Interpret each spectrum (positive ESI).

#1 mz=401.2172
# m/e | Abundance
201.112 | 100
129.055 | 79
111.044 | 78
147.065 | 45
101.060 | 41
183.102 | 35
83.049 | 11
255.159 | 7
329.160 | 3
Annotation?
Composition C20H33O8+; not identified further. Class: Carboxylic acids and derivatives. Confidence 1.00. RT = 532 s.
Peaks:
255.159 = C14H23O4+ (C6H10O4 lost)
201.112 = C10H17O4+
183.102 = C10H15O3+
147.065 = C6H11O4+
129.055 = C6H9O3+
111.044 = C6H7O2+
101.060 = C5H9O2+
83.049 = C5H7O+

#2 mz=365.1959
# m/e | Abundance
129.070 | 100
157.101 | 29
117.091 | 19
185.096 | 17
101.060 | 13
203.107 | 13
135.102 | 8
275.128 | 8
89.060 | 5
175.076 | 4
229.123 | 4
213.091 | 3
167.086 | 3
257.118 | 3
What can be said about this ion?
Ion C20H29O6+, likely [M+H]+ of C20H28O6; structure open. Confidence 0.90. RT = 532 s.
Peaks:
275.128 = C16H19O4+ (C4H10O2 lost)
203.107 = C13H15O2+ (C7H14O4 lost)
185.096 = C13H13O+ (C7H16O5 lost)
157.101 = C12H13+
135.102 = C6H15O3+
129.070 = C10H9+
117.091 = C6H13O2+
101.060 = C5H9O2+
89.060 = C4H9O2+

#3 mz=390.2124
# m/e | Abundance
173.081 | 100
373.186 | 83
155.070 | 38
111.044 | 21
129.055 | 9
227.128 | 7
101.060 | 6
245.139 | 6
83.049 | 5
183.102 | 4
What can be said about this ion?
Ion C18H32NO8+, likely [M+NH4]+ of C18H28O8; structure open. Class: Carboxylic acids and derivatives. Confidence 1.00. RT = 535 s.
Structure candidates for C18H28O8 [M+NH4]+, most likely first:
O=C1CCCCC(=O)OCCOC(=O)CCCCC(=O)OCCCCO1 (in silico) 0.11
not listed 0.89
Peaks:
373.186 = C18H29O8+ (NH3 lost)
245.139 = C12H21O5+ (C6H11NO3 lost)
227.128 = C12H19O4+ (C6H13NO4 lost)
173.081 = C8H13O4+
155.070 = C8H11O3+
129.055 = C6H9O3+
111.044 = C6H7O2+
101.060 = C5H9O2+
83.049 = C5H7O+

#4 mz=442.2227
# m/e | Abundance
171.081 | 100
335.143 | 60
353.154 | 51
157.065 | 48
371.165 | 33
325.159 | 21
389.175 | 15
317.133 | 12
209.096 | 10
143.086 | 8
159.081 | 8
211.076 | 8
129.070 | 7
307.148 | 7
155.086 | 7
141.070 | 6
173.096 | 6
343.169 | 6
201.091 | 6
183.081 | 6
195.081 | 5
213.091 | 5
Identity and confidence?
Ion C25H32NO6+, likely [M+NH4]+ of C25H28O6; structure open. Confidence 0.92. RT = 536 s.
Peaks:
389.175 = C25H25O4+ (2 H2O + NH3 lost)
371.165 = C25H23O3+ (H9NO3 lost)
353.154 = C25H21O2+ (H11NO4 lost)
343.169 = C24H23O2+ (CH9NO4 lost)
325.159 = C24H21O+ (CH11NO5 lost)
307.148 = C24H19+ (CH13NO6 lost)
213.091 = C14H13O2+
211.076 = C14H11O2+
209.096 = C15H13O+
201.091 = C13H13O2+
195.081 = C14H11O+
183.081 = C13H11O+
173.096 = C12H13O+
171.081 = C12H11O+
159.081 = C11H11O+
157.065 = C11H9O+
155.086 = C12H11+
143.086 = C11H11+
141.070 = C11H9+
129.070 = C10H9+

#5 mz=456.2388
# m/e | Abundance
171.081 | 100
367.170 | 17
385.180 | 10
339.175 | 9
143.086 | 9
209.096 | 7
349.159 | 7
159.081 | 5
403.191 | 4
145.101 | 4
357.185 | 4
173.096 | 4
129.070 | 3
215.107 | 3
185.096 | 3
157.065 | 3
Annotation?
Ion C26H34NO6+, likely [M+NH4]+ of C26H30O6; structure open. Confidence 0.91. RT = 536 s.
Peaks:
403.191 = C26H27O4+ (2 H2O + NH3 lost)
385.180 = C26H25O3+ (H9NO3 lost)
367.170 = C26H23O2+ (H11NO4 lost)
339.175 = C25H23O+ (CH11NO5 lost)
209.096 = C15H13O+
171.081 = C12H11O+
159.081 = C11H11O+
143.086 = C11H11+

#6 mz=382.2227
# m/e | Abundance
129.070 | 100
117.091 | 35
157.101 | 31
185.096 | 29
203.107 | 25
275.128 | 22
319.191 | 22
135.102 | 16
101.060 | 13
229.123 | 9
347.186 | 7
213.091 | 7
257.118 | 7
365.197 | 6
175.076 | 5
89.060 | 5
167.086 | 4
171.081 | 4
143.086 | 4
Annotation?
Ion C20H32NO6+, likely [M+NH4]+ of C20H28O6; structure open. Confidence 0.98. RT = 537 s.
Peaks:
365.197 = C20H29O6+ (NH3 lost)
347.186 = C20H27O5+ (H2O + NH3 lost)
319.191 = C19H27O4+ (CH5NO2 lost)
203.107 = C13H15O2+ (C7H17NO4 lost)
185.096 = C13H13O+ (C7H19NO5 lost)
175.076 = C11H11O2+
167.086 = C13H11+
157.101 = C12H13+
135.102 = C6H15O3+
129.070 = C10H9+
117.091 = C6H13O2+
101.060 = C5H9O2+
89.060 = C4H9O2+

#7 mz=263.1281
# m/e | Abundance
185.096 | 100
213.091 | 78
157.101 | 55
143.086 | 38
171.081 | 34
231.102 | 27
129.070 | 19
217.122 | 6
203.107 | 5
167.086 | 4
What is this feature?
Composition C15H19O4+; not identified further. Confidence 1.00. RT = 537 s.
Peaks:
231.102 = C14H15O3+ (CH4O lost)
217.122 = C14H17O2+ (CH2O2 lost)
213.091 = C14H13O2+ (CH6O2 lost)
203.107 = C13H15O2+ (C2H4O2 lost)
185.096 = C13H13O+ (C2H6O3 lost)
171.081 = C12H11O+ (C3H8O3 lost)
167.086 = C13H11+ (C2H8O4 lost)
157.101 = C12H13+ (C3H6O4 lost)
143.086 = C11H11+ (C4H8O4 lost)
129.070 = C10H9+ (C5H10O4 lost)

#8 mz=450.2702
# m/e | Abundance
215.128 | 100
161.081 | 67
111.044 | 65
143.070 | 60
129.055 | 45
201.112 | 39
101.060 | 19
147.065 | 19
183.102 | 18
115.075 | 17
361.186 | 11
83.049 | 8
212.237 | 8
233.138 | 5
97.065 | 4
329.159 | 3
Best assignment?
Ion C21H40NO9+, likely [M+NH4]+ of C21H36O9; structure open. Confidence 0.98. RT = 538 s.
Peaks:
361.186 = C17H29O8+ (C4H11NO lost)
233.138 = C11H21O5+
215.128 = C11H19O4+
212.237 = C14H30N+
201.112 = C10H17O4+
183.102 = C10H15O3+
161.081 = C7H13O4+
147.065 = C6H11O4+
143.070 = C7H11O3+
129.055 = C6H9O3+
115.075 = C6H11O2+
111.044 = C6H7O2+
101.060 = C5H9O2+
97.065 = C6H9O+
83.049 = C5H7O+

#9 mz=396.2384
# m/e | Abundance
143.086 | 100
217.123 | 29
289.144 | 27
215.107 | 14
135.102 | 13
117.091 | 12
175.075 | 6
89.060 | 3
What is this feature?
Ion C21H34NO6+, likely [M+NH4]+ of C21H30O6; structure open. Confidence 0.93. RT = 539 s.
Peaks:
217.123 = C14H17O2+ (C7H17NO4 lost)
215.107 = C14H15O2+ (C7H19NO4 lost)
175.075 = C11H11O2+
143.086 = C11H11+
135.102 = C6H15O3+
117.091 = C6H13O2+

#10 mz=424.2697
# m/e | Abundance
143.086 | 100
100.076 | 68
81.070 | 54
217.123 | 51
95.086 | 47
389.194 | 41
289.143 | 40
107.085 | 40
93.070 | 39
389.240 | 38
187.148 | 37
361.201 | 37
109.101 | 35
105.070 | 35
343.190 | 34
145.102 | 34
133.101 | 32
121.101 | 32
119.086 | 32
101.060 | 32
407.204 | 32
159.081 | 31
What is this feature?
Composition C23H38NO6+; not identified further. Confidence 0.99. RT = 540 s.
Peaks:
361.201 = C21H29O5+ (C2H9NO lost)
343.190 = C21H27O4+ (C2H11NO2 lost)
217.123 = C14H17O2+
187.148 = C14H19+
159.081 = C11H11O+
145.102 = C11H13+
143.086 = C11H11+
133.101 = C10H13+
121.101 = C9H13+
119.086 = C9H11+
109.101 = C8H13+
107.085 = C8H11+
105.070 = C8H9+
101.060 = C5H9O2+
95.086 = C7H11+
93.070 = C7H9+
81.070 = C6H9+

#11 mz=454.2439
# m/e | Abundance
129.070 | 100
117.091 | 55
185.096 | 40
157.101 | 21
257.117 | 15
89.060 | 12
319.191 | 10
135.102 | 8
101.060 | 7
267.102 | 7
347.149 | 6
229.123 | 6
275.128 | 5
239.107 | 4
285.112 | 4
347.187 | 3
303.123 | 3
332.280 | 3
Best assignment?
Ion C23H36NO8+, likely [M+NH4]+ of C23H32O8; structure open. Confidence 0.93. RT = 540 s.
Peaks:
319.191 = C19H27O4+ (C4H9NO4 lost)
275.128 = C16H19O4+ (C7H17NO4 lost)
239.107 = C16H15O2+
229.123 = C15H17O2+
185.096 = C13H13O+
157.101 = C12H13+
135.102 = C6H15O3+
129.070 = C10H9+
117.091 = C6H13O2+
101.060 = C5H9O2+
89.060 = C4H9O2+

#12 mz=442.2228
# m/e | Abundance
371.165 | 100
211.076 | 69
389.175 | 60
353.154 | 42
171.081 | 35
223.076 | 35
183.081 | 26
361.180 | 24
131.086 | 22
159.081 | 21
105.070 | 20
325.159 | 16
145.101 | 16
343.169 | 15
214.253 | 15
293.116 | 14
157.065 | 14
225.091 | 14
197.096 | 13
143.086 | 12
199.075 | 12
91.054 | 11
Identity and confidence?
Ion C25H32NO6+, likely [M+NH4]+ of C25H28O6; structure open. Confidence 0.96. RT = 542 s.
Peaks:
389.175 = C25H25O4+ (2 H2O + NH3 lost)
371.165 = C25H23O3+ (H9NO3 lost)
361.180 = C24H25O3+ (CH7NO3 lost)
353.154 = C25H21O2+ (H11NO4 lost)
343.169 = C24H23O2+ (CH9NO4 lost)
325.159 = C24H21O+ (CH11NO5 lost)
225.091 = C15H13O2+
223.076 = C15H11O2+
211.076 = C14H11O2+
199.075 = C13H11O2+
197.096 = C14H13O+
183.081 = C13H11O+
171.081 = C12H11O+
159.081 = C11H11O+
157.065 = C11H9O+
145.101 = C11H13+
143.086 = C11H11+
131.086 = C10H11+
105.070 = C8H9+
91.054 = C7H7+

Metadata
Source given for the study: environmental samples
Acquired on: Q Exactive
Study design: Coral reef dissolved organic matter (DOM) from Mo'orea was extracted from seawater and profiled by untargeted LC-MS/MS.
Method: Q Exactive LC-MS/MS, PPL extract
Setting: coral reef, Mo'orea
Material: seawater DOM (PPL extract)
Study: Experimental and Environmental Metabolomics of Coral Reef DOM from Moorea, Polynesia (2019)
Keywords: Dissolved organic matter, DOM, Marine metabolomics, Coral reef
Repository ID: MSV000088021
